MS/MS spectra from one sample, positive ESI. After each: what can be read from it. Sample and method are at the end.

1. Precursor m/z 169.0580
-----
124.0368 73 <C4H7NNaO2+>
151.0476 999 <C5H8N2NaO2+>
152.0317 431 <C5H7NNaO3+>
169.0583 173 <C5H10N2NaO3+ (precursor)>
-----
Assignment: [M+Na]+ of C5H10N2O3: Glutamine, NC(=O)CCC(N)C(=O)O. Class: Carboxylic acids and derivatives. Elutes at 1.5 min.
Possible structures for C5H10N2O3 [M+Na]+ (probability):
- Glutamine, NC(=O)CCC(N)C(=O)O: 0.94
- something else: 0.06

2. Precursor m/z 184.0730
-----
58.0652 6
60.0809 64 <C3H10N+ protonated trimethylamine>
71.0728 8
86.0963 268 <C5H12N+>
98.9839 7 <H4O4P+>
124.9997 139 <C2H6O4P+>
184.0731 999 <C5H15NO4P+ (precursor)>
-----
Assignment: Putatively Phosphocholine (C5H15NO4P, [M]+): C[N+](C)(C)CCOP(=O)(O)O. Elutes at 1.6 min.

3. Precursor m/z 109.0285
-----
53.0389 295 <C4H5+>
55.0181 199 <C3H3O+>
67.0542 24
81.0334 957 <C5H5O+>
109.0283 999 <C6H5O2+ (precursor)>
-----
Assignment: The ion is C6H5O2+. Elutes at 1.6 min.
Possible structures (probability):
- 1,4-benzoquinone, O=C1C=CC(=O)C=C1 as [M+H]+: 0.27
- 5-Hydroxymethyl-2-furancarboxaldehyde, O=Cc1ccc(CO)o1 as [M+H-H2O]+: 0.10
- 1,2-Benzoquinone, O=C1C=CC=CC1=O as [M+H]+: 0.06
- something else: 0.57

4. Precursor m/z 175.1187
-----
60.0558 525
61.0398 24
70.0651 486 <C4H8N+>
72.0809 34 <C4H10N+>
84.0802 20
112.0870 45 <C5H10N3+>
115.0388 17
115.0866 32 <C5H11N2O+>
116.0704 522 <C5H10NO2+ (piece *CCCC(N)C(=O)O)>
130.0975 177 <C5H12N3O+>
132.9582 63
157.1077 35 <C6H13N4O+>
158.0923 228 <C6H12N3O2+>
175.1189 999 <C6H15N4O2+ (precursor)>
-----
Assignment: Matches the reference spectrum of Arginine. Formula C6H14N4O2, ion [M+H]+, structure N=C(N)NCCCC(N)C(=O)O. Elutes at 1.6 min.

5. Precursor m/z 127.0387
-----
53.0389 177 <C4H5+>
55.0181 103 <C3H3O+>
55.0543 11
57.0337 30 <C3H5O+>
69.0335 289 <C4H5O+>
71.0491 123 <C4H7O+>
81.0334 467 <C5H5O+>
83.0126 70 <C4H3O2+>
83.0490 15
85.0282 47 <C4H5O2+>
97.0283 148 <C5H5O2+>
99.0438 146 <C5H7O2+>
109.0283 485 <C6H5O2+>
127.0388 999 <C6H7O3+ (precursor)>
-----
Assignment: The ion is C6H7O3+. Elutes at 1.7 min.

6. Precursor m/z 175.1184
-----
60.0558 530
70.0651 456 <C4H8N+>
88.0392 81
116.0704 448 <C5H10NO2+ (piece *CCCC(N)C(=O)O)>
130.0889 40
130.0972 182 <C5H12N3O+>
132.9581 89
133.0348 93
145.0346 42
151.0451 62
157.1085 53 <C6H13N4O+>
158.0805 48
158.0919 183 <C6H12N3O2+>
175.1190 999 <C6H15N4O2+ (precursor)>
-----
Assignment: C6H14N4O2, seen as [M+H]+. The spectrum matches Arginine, N=C(N)NCCCC(N)C(=O)O (MSI level 2). Elutes at 1.8 min.

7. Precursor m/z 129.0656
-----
55.9347 102
83.0602 999 <C4H7N2+>
111.0552 61 <C5H7N2O+>
129.0656 426 <C5H9N2O2+ (precursor)>
-----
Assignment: Likely formula C5H8N2O2 ([M+H]+, ion C5H9N2O2+). Elutes at 1.8 min.
Possible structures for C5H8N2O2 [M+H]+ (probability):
- 2-(1H-imidazol-5-yl)ethane-1,1-diol, OC(O)Cc1cnc[nH]1: 0.50
- something else: 0.50

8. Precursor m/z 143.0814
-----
69.0334 44 <C4H5O+>
97.0282 42 <C5H5O2+>
97.0759 355 <C5H9N2+>
116.9660 50
125.0233 52
125.0708 939 <C6H9N2O+>
143.0813 999 <C6H11N2O2+ (precursor)>
-----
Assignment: Likely formula C6H10N2O2 ([M+H]+, ion C6H11N2O2+). Elutes at 1.9 min.
Possible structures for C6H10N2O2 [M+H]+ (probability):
- [5-(hydrazinylmethyl)furan-2-yl]methanol, NNCc1ccc(CO)o1: 0.10
- 1-(1-methylimidazol-4-yl)ethane-1,2-diol, Cn1cnc(C(O)CO)c1: 0.09
- something else: 0.81

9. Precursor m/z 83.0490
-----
53.0389 29 <C4H5+>
55.0182 17
55.0545 482 <C4H7+>
56.0498 39
83.0490 999 <C5H7O+ (precursor)>
-----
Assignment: The ion is C5H7O+. Possibly formed in the source. Elutes at 1.9 min.

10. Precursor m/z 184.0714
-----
55.9346 21
86.0961 21
95.0601 44 <C5H7N2+>
110.0711 786 <C5H8N3+>
138.0661 39
156.0766 999 <C6H10N3O2+>
166.0607 53 <C7H8N3O2+>
184.0718 354 <C7H10N3O3+ (precursor)>
-----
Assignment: The ion is C7H10N3O3+. Class: Carboxylic acids and derivatives. Elutes at 2.0 min.

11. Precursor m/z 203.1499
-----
70.0651 174 <C4H8N+>
71.0603 87 <C3H7N2+>
72.0809 15
88.0868 155 <C3H10N3+>
90.9477 11
115.0866 140 <C5H11N2O+>
116.0704 401 <C5H10NO2+ (piece *CCCC(N)C(=O)O)>
126.1022 23 <C6H12N3+>
133.0970 252 <C5H13N2O2+ (piece *NCCCC(N)C(=O)O)>
142.0246 13
158.1286 129 <C7H16N3O+>
172.1079 413 <C7H14N3O2+>
203.1501 999 <C8H19N4O2+ (precursor)>
-----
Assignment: [M+H]+ of C8H18N4O2: Symmetric dimethylarginine, CN=C(NC)NCCCC(N)C(=O)O. Elutes at 2.2 min.
Possible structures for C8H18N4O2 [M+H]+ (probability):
- Symmetric dimethylarginine, CN=C(NC)NCCCC(N)C(=O)O: 0.95
- something else: 0.05

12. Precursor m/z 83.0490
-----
53.0389 43 <C4H5+>
55.0181 37
55.0545 943 <C4H7+>
83.0490 999 <C5H7O+ (precursor)>
-----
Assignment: The ion is C5H7O+. Possibly formed in the source. Elutes at 2.3 min.

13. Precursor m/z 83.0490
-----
53.0388 21
53.0570 18
55.0181 24
55.0545 854 <C4H7+>
56.0498 45
83.0490 999 <C5H7O+ (precursor)>
-----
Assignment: The ion is C5H7O+. Elutes at 2.4 min.

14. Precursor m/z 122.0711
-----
51.9952 24
54.0341 13
58.0653 19
62.9292 133
77.0940 14
79.0541 65
85.9625 16
94.0650 17
95.0603 628 <C5H7N2+>
105.0334 116
122.0721 999 <C6H8N3+ (precursor)>
-----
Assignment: The ion is C6H8N3+. Elutes at 2.4 min.

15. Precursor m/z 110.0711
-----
65.0388 13
67.0416 20
68.0495 177 <C4H6N+>
69.0583 10
80.0490 15
81.0445 14 <C4H5N2+>
82.0525 14
82.0650 110
83.0603 35 <C4H7N2+>
86.9925 18
93.0448 33 <C5H5N2+>
100.0241 37
105.0032 66
110.0712 999 <C5H8N3+ (precursor)>
-----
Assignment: Likely formula C5H7N3 ([M+H]+, ion C5H8N3+). Elutes at 2.5 min.

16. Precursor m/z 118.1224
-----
55.9347 105
58.0653 50 <C3H8N+>
59.0731 51
71.9293 52
72.0807 186 <C4H10N+>
72.9371 127
74.0963 46 <C4H12N+>
76.9329 16
89.9398 14
90.9476 106
100.1119 362 <C6H14N+>
107.9502 17
108.9583 33
118.1225 999 <C6H16NO+ (precursor)>
-----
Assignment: The ion is C6H16NO+. Elutes at 2.5 min.
Possible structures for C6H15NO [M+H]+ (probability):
- N,N-Diethylethanolamine, CCN(CC)CCO: 0.33
- something else: 0.67

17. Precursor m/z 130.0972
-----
55.9347 54
56.0497 129 <C3H6N+>
60.0559 230
68.0496 50 <C4H6N+>
70.0652 809 <C4H8N+>
70.9418 66
71.0492 333 <C4H7O+>
72.9370 66
84.0443 999 <C4H6NO+>
84.0807 612
88.0756 59 <C4H10NO+>
88.9523 58
90.9475 43
130.0974 402 <C5H12N3O+ (precursor)>
-----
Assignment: The ion is C5H12N3O+. Elutes at 2.5 min.
Possible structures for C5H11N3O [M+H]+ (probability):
- 4-guanidinobutanal, N=C(N)NCCCC=O: 0.24
- 2-hydroxypyrrolidine-1-carboximidamide, N=C(N)N1CCCC1O: 0.04
- something else: 0.72

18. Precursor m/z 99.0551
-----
54.0341 54 <C3H4N+>
55.0181 31 <C3H3O+>
69.0336 7
71.0603 284 <C3H7N2+>
72.0442 13 <C3H6NO+>
82.0286 135 <C4H4NO+>
99.0551 999 <C4H7N2O+ (precursor)>
-----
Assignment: The ion is C4H7N2O+. Elutes at 2.6 min.

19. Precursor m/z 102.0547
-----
56.0497 999 <C3H6N+>
57.0337 141 <C3H5O+>
60.0447 54 <C2H6NO+>
74.0599 131 <C3H8NO+>
84.0443 118 <C4H6NO+>
85.0283 866 <C4H5O2+>
87.0678 165
102.0548 292 <C4H8NO2+ (precursor)>
-----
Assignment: Likely formula C4H7NO2 ([M+H]+, ion C4H8NO2+). Elutes at 2.7 min.
Possible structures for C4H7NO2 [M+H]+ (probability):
- Acetoacetamide, CC(=O)CC(N)=O: 0.33
- something else: 0.67

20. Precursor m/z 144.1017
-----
55.9345 69
60.0446 121 <C2H6NO+>
70.0652 78 <C4H8N+>
72.0807 93 <C4H10N+>
72.9371 49
80.0494 43 <C5H6N+>
84.9595 105
85.0283 583 <C4H5O2+>
98.0599 294 <C5H8NO+>
98.0963 686 <C6H12N+>
116.9718 261
120.9648 57
126.0546 158
144.1017 999 <C7H14NO2+ (precursor)>
-----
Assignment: The ion is C7H14NO2+. Elutes at 2.8 min.

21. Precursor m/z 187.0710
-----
76.0392 300 <C2H6NO2+>
84.0443 999 <C4H6NO+>
88.0215 47
141.0655 37
169.0597 22
187.0718 115 <C7H11N2O4+ (precursor)>
-----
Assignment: The ion is C7H11N2O4+. Elutes at 2.9 min.
Possible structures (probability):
- NC(CCC(=O)O)C(=O)NCC(=O)O as [M+H-H2O]+: 0.28
- Pyroglutamylglycine, O=C(O)CNC(=O)C1CCC(O)=N1 as [M+H]+: 0.19
- something else: 0.53

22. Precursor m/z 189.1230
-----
55.0544 47 <C4H7+>
56.0497 25
72.0807 999 <C4H10N+>
76.0393 130 <C2H6NO2+>
78.0435 115
84.0443 510 <C4H6NO+>
85.0476 146
86.0482 184
95.9948 32
138.9540 29
170.0906 35
-----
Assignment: Likely formula C8H16N2O3 ([M+H]+, ion C8H17N2O3+). Elutes at 2.9 min.
Possible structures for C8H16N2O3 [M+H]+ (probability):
- Val-L-Ala, CC(NC(=O)C(N)C(C)C)C(=O)O: 0.09
- 2-(3-aminohexanoylamino)acetic acid, CCCC(N)CC(=O)NCC(=O)O (in silico): 0.07
- something else: 0.84

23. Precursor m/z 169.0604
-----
60.9040 23
84.0443 999 <C4H6NO+>
95.0598 29
96.0442 107 <C5H6NO+>
97.9485 24
112.0394 38
113.0710 102 <C5H9N2O+>
124.0392 41 <C6H6NO2+>
128.9512 32
141.0656 472 <C6H9N2O2+>
146.9612 26
169.0605 326 <C7H9N2O3+ (precursor)>
-----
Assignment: Likely formula C7H8N2O3 ([M+H]+, ion C7H9N2O3+). Elutes at 2.9 min.
Possible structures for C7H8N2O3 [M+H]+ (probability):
- 3,7,8,8a-tetrahydro-2H-pyrrolo[1,2-a]pyrazine-1,4,6-trione, O=C1NCC(=O)N2C(=O)CCC12: 0.13
- 4,7,8,8a-tetrahydropyrrolo[1,2-a]pyrazine-1,3,6-trione, O=C1CN2C(=O)CCC2C(=O)N1: 0.08
- something else: 0.79

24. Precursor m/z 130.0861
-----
55.9347 95
56.0497 49 <C3H6N+>
56.9352 97
70.0652 96 <C4H8N+>
70.9418 125
84.0443 756 <C4H6NO+>
84.0807 999 <C5H10N+>
88.9525 68
97.0075 300
107.0006 59
111.9682 76
112.0757 57 <C6H10NO+>
120.0236 73
130.0862 513 <C6H12NO2+ (precursor)>
-----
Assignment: The ion is C6H12NO2+. Elutes at 2.9 min.

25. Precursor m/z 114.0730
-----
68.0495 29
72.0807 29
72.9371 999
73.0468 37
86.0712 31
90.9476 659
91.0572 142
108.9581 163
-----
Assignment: Not annotated. Elutes at 2.9 min.

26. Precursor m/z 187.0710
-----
76.0392 315 <C2H6NO2+>
84.0443 999 <C4H6NO+>
141.0656 34
187.0711 136 <C7H11N2O4+ (precursor)>
-----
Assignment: The ion is C7H11N2O4+. Elutes at 3.0 min.
Possible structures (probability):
- NC(CCC(=O)O)C(=O)NCC(=O)O as [M+H-H2O]+: 0.28
- Pyroglutamylglycine, O=C(O)CNC(=O)C1CCC(O)=N1 as [M+H]+: 0.19
- something else: 0.53

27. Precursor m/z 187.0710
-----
76.0392 344 <C2H6NO2+>
84.0443 999 <C4H6NO+>
88.0215 65
116.9660 21
141.0658 27
144.9611 29
187.0714 144 <C7H11N2O4+ (precursor)>
-----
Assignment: The ion is C7H11N2O4+. Elutes at 3.1 min.
Possible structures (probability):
- NC(CCC(=O)O)C(=O)NCC(=O)O as [M+H-H2O]+: 0.28
- Pyroglutamylglycine, O=C(O)CNC(=O)C1CCC(O)=N1 as [M+H]+: 0.19
- something else: 0.53

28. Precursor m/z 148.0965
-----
56.0498 135 <C3H6N+>
58.0653 196 <C3H8N+>
74.0235 51 <C2H4NO2+>
74.0599 89 <C3H8NO+>
84.0443 999 <C4H6NO+>
97.0075 68
102.0548 315 <C4H8NO2+>
102.0912 242 <C5H12NO+>
107.9501 27
130.0081 46
130.0288 43
130.0497 692
148.0969 98 <C6H14NO3+ (precursor)>
-----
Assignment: The ion is C6H14NO3+. Class: Carboxylic acids and derivatives. Elutes at 3.3 min.

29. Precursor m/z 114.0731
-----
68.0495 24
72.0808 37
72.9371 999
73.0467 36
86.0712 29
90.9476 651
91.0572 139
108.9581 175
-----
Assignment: No confident match or formula. Elutes at 3.8 min.

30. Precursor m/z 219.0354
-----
54.9579 39
86.0963 73
87.0188 926 <C2H3N2O2+>
89.9926 44
90.0184 693 <C2H4NO3+>
130.0246 999 <C3H4N3O3+>
133.0239 129 <C3H5N2O4+>
159.0035 134 <C4H3N2O5+>
176.0298 159 <C4H6N3O5+>
202.0094 78 <C5H4N3O6+>
-----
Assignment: Likely formula C5H6N4O6 ([M+H]+, ion C5H7N4O6+). Class: Carboxylic acids and derivatives. Elutes at 3.8 min.
Possible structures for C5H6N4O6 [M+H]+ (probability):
- NC(=O)NC(=O)NC(=O)NC(=O)C(=O)O (in silico): 0.14
- something else: 0.86

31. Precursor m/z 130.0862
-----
55.9347 100
56.0498 63 <C3H6N+>
56.9351 81
70.0652 55 <C4H8N+>
70.9419 169
84.0443 999 <C4H6NO+>
84.0807 831 <C5H10N+>
87.0189 134
88.9523 108
97.0075 345
102.0218 133
107.0010 132
111.9680 85
130.0861 474 <C6H12NO2+ (precursor)>
-----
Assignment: The ion is C6H12NO2+. Class: Carboxylic acids and derivatives. Elutes at 4.1 min.

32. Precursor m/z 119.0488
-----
56.9424 55
59.9304 328
65.0386 52 <C5H5+>
72.9371 88
73.0842 53
90.9475 132
91.0541 999 <C7H7+>
108.9582 42
116.9658 67
119.0490 367 <C8H7O+ (precursor)>
-----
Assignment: The ion is C8H7O+. Possibly formed in the source. Elutes at 4.4 min.

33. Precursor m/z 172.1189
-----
70.0651 999 <C4H8N+>
89.0708 32
112.0867 711 <C5H10N3+>
172.1192 292 <C6H14N5O+ (precursor)>
-----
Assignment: Likely formula C6H13N5O ([M+H]+, ion C6H14N5O+). Elutes at 4.4 min.

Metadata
Organism or sample type: Homo sapiens
Material: serum
Method: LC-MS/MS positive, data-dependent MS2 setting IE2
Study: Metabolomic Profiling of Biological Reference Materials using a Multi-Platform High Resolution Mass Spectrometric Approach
